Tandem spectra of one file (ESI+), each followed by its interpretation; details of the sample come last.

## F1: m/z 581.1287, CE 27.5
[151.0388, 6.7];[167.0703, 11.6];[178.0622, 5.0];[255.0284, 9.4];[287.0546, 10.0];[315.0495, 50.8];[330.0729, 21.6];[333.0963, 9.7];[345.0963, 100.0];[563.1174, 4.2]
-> Assigned ions: 345.0963 C18H17O7+, 333.0963 C17H17O7+, 315.0495 C16H11O7+, 287.0546 C15H11O6+, 167.0703 C9H11O3+, 151.0388 C8H7O3+. Level 4: C29H25O13+.

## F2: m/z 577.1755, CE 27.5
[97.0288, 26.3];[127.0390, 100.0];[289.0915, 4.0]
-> Fragment formulas: 289.0915 C12H17O8+, 127.0390 C6H7O3+, 97.0288 C5H5O2+. Composition C24H33O16+; not identified further. Likely class: Saccharolipids. Estimated probability 0.96.

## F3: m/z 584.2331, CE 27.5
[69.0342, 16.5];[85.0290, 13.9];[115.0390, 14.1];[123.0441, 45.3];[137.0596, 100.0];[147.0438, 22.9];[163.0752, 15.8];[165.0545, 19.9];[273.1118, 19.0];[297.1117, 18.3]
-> Assigned ions: 297.1117 C18H17O4+, 273.1118 C16H17O4+, 165.0545 C9H9O3+, 147.0438 C9H7O2+, 137.0596 C8H9O2+, 123.0441 C7H7O2+. Ion C27H38NO13+, likely [M+NH4]+ of C27H34O13; structure open. Estimated probability 0.98.

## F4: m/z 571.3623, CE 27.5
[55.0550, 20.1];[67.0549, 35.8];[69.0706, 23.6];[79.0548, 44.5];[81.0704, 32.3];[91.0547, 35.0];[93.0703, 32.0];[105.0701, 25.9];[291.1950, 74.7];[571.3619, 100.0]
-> Peaks explained: 291.1950 C18H27O3+, 91.0547 C7H7+, 79.0548 C6H7+, 67.0549 C5H7+. Composition C34H51O7+; not identified further. Estimated probability 1.00.

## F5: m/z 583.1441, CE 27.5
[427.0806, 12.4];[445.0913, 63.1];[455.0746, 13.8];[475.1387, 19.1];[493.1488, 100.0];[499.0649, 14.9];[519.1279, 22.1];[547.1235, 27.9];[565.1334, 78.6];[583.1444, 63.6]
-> Assigned ions: 565.1334 C29H25O12+, 493.1488 C27H25O9+, 445.0913 C25H17O8+. Tentative composition C29H27O13+. Estimated probability 0.89.

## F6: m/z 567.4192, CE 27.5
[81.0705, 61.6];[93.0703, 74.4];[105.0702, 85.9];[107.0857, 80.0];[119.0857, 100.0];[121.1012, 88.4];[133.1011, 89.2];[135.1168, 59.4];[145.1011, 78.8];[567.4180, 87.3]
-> Ion C40H55O2+, likely [M+H]+ of C40H54O2; structure open. Likely class: Prenol lipids. Estimated probability 0.85.
Possible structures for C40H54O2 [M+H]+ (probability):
  Diatoxanthin, CC(C#CC1=C(C)CC(O)CC1(C)C)=CC=CC(C)=CC=CC=C(C)C=CC=C(C)C=CC1=C(C)CC(O)CC1(C)C, p=0.11
  something else, p=0.89

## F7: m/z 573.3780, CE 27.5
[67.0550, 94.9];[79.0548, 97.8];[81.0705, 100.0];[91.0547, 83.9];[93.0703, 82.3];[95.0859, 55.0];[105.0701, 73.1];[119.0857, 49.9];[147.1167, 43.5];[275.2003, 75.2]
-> Composition C34H53O7+; not identified further. Estimated probability 0.95.

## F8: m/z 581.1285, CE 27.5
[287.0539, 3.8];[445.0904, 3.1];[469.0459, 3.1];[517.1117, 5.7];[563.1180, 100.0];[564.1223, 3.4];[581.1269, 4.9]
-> Main product ions: 563.1180 C29H23O12+, 517.1117 C28H21O10+. Composition C29H25O13+; not identified further. Estimated probability 0.96.

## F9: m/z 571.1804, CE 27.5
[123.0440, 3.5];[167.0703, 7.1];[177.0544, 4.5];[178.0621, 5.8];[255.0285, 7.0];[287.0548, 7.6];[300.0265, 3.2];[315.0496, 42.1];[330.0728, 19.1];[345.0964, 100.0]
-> Peaks explained: 345.0964 C18H17O7+, 315.0496 C16H11O7+, 287.0548 C15H11O6+, 167.0703 C9H11O3+. Tentative composition C29H31O12+. Estimated probability 0.87.

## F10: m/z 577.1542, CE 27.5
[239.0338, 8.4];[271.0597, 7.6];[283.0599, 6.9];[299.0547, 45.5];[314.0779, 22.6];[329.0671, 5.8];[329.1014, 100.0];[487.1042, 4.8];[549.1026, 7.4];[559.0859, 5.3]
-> Assigned ions: 329.1014 C18H17O6+, 299.0547 C16H11O6+, 271.0597 C15H11O5+. Ion C27H29O14+, likely [M+H]+ of C27H28O14; structure open. Estimated probability 0.91.

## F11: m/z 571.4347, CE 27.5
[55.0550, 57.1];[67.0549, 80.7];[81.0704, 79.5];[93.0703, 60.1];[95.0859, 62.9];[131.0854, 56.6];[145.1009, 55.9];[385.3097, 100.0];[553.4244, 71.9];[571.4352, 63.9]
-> Main product ions: 385.3097 C26H41O2+, 67.0549 C5H7+. Composition C36H59O5+; not identified further. Estimated probability 0.96.

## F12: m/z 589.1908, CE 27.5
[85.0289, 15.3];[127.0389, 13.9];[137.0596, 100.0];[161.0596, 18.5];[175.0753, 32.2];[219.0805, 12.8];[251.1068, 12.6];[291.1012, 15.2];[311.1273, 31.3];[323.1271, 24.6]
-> Peaks explained: 323.1271 C20H19O4+, 311.1273 C19H19O4+, 175.0753 C11H11O2+, 137.0596 C8H9O2+. Composition C29H33O13+; not identified further. Estimated probability 0.99.

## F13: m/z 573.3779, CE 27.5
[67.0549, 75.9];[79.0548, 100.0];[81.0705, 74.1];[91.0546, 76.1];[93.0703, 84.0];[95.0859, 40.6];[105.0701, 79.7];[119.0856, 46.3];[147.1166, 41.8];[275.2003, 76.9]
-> Fragments: 93.0703 C7H9+, 79.0548 C6H7+. Composition C34H53O7+; not identified further. Estimated probability 0.95.

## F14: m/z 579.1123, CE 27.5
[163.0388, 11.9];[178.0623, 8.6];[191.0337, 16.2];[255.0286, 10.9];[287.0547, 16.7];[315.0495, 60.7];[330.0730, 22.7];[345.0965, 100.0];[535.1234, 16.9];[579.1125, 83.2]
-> Main product ions: 535.1234 C28H23O11+, 345.0965 C18H17O7+, 315.0495 C16H11O7+, 287.0547 C15H11O6+. Tentative composition C29H23O13+. Estimated probability 0.87.

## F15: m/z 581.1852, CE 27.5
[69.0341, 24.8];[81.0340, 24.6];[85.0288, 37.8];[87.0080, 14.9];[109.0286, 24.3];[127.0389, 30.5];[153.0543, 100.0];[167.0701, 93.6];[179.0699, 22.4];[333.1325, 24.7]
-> Main product ions: 167.0701 C9H11O3+, 153.0543 C8H9O3+, 127.0389 C6H7O3+, 85.0288 C4H5O2+. Ion C27H33O14+, likely [M+H]+ of C27H32O14; structure open. Estimated probability 0.99.

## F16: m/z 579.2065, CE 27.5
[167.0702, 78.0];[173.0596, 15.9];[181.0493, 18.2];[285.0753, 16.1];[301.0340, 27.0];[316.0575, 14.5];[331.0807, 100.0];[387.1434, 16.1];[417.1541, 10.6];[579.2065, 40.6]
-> Peaks explained: 331.0807 C17H15O7+, 167.0702 C9H11O3+. Tentative composition C28H35O13+. Estimated probability 0.83.

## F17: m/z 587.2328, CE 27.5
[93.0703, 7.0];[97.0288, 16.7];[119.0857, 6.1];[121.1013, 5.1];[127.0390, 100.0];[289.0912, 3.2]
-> Main product ions: 127.0390 C6H7O3+, 97.0288 C5H5O2+. Composition C27H39O14+; not identified further. Estimated probability 0.96.

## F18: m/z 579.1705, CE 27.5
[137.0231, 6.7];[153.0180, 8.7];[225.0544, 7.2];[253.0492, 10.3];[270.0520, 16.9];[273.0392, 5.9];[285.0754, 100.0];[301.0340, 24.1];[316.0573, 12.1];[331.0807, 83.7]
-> Peaks explained: 331.0807 C17H15O7+, 301.0340 C15H9O7+, 285.0754 C16H13O5+. Ion C27H31O14+, likely [M+H]+ of C27H30O14; structure open. Estimated probability 0.99.

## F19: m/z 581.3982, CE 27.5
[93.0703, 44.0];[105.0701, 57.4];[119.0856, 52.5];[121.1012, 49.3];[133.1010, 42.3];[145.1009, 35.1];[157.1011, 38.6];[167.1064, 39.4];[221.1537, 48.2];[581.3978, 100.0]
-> Assigned ions: 221.1537 C14H21O2+, 133.1010 C10H13+, 121.1012 C9H13+, 119.0856 C9H11+, 105.0701 C8H9+, 93.0703 C7H9+. Ion C40H53O3+, likely [M+H]+ of C40H52O3; structure open. Estimated probability 0.76.

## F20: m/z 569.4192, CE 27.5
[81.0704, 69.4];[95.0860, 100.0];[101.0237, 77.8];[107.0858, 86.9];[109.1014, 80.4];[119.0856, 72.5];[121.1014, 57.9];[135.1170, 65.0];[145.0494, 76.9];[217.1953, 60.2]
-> Peaks explained: 145.0494 C6H9O4+, 119.0856 C9H11+, 109.1014 C8H13+, 107.0858 C8H11+, 101.0237 C4H5O3+, 95.0860 C7H11+. Composition C36H57O5+; not identified further. Likely class: Prenol lipids. Estimated probability 0.99.

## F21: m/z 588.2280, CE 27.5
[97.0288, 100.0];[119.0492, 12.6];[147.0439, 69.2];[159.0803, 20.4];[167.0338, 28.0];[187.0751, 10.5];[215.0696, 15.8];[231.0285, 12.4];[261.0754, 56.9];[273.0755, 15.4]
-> Assigned ions: 147.0439 C9H7O2+, 97.0288 C5H5O2+. Ion C26H38NO14+, likely [M+NH4]+ of C26H34O14; structure open. Estimated probability 0.80.

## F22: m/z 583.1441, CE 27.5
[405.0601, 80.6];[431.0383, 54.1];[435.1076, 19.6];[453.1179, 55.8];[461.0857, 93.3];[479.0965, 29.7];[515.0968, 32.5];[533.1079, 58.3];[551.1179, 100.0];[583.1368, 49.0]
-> Assigned ions: 551.1179 C28H23O12+, 533.1079 C28H21O11+, 461.0857 C25H17O9+, 405.0601 C22H13O8+. Tentative composition C29H27O13+. Estimated probability 0.80.

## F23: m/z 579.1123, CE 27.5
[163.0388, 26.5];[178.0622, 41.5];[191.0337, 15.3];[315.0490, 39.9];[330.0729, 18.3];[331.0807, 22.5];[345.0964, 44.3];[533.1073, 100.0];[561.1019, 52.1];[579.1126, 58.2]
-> Assigned ions: 561.1019 C29H21O12+, 533.1073 C28H21O11+, 345.0964 C18H17O7+, 331.0807 C17H15O7+, 315.0490 C16H11O7+, 163.0388 C9H7O3+. Composition C29H23O13+; not identified further. Estimated probability 0.96.

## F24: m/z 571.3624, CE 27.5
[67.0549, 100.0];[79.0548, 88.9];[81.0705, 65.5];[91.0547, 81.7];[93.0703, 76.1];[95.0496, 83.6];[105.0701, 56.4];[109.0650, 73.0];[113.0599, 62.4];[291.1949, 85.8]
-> Fragment formulas: 79.0548 C6H7+, 67.0549 C5H7+. Composition C34H51O7+; not identified further. Estimated probability 1.00.

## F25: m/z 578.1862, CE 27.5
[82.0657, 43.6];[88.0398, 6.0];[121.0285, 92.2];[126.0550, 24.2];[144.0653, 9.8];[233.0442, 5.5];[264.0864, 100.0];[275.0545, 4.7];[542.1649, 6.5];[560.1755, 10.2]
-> Main product ions: 560.1755 C27H30NO12+, 264.0864 C13H14NO5+, 144.0653 C6H10NO3+, 126.0550 C6H8NO2+, 121.0285 C7H5O2+, 82.0657 C5H8N+. Composition C27H32NO13+; not identified further. Estimated probability 0.98.

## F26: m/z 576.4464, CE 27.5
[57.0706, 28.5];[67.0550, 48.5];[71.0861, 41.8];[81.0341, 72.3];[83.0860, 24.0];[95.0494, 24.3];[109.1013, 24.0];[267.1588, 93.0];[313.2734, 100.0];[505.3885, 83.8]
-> Fragment formulas: 505.3885 C31H53O5+, 313.2734 C19H37O3+, 267.1588 C15H23O4+, 81.0341 C5H5O+. Ion C31H62NO8+, likely [M+NH4]+ of C31H58O8; structure open. Estimated probability 0.94.

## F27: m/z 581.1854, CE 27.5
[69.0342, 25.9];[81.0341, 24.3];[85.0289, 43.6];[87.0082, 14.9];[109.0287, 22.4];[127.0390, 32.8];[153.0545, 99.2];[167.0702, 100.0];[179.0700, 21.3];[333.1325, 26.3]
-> Assigned ions: 167.0702 C9H11O3+, 153.0545 C8H9O3+, 85.0289 C4H5O2+. Ion C27H33O14+, likely [M+H]+ of C27H32O14; structure open. Estimated probability 0.99.

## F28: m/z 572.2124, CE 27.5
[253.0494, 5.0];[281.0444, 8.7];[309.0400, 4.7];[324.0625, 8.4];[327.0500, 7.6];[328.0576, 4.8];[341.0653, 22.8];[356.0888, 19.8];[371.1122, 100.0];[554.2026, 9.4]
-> Fragment formulas: 554.2026 C29H32NO10+, 371.1122 C20H19O7+, 341.0653 C18H13O7+, 281.0444 C16H9O5+. The ion is best explained as C29H34NO11+.

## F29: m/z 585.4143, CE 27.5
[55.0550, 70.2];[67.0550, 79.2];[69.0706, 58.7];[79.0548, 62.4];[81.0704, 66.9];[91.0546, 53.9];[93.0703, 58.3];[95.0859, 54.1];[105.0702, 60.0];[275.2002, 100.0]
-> Peaks explained: 275.2002 C18H27O2+, 67.0550 C5H7+, 55.0550 C4H7+. Composition C36H57O6+; not identified further. Estimated probability 0.94.

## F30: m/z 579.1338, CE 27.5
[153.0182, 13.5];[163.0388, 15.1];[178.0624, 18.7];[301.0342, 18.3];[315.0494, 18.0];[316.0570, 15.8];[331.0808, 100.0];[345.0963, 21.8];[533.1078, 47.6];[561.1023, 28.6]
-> Peaks explained: 345.0963 C18H17O7+, 331.0808 C17H15O7+, 315.0494 C16H11O7+, 301.0342 C15H9O7+, 163.0388 C9H7O3+, 153.0182 C7H5O4+. Ion C26H27O15+, likely [M+H]+ of C26H26O15; structure open. Estimated probability 0.98.
Possible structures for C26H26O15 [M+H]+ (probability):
  Cicerin 7-(6-malonylglucoside), COc1cc2c(cc1C1COc3cc(OC4OC(COC(=O)CC(=O)O)C(O)C(O)C4O)cc(O)c3C1=O)OCO2, p=0.16
  COc1cc(-c2coc3cc(OC4OC(COC(=O)CC(=O)O)C(O)C(O)C4O)cc(O)c3c2=O)c(OC)cc1O (in silico), p=0.03
  something else, p=0.81
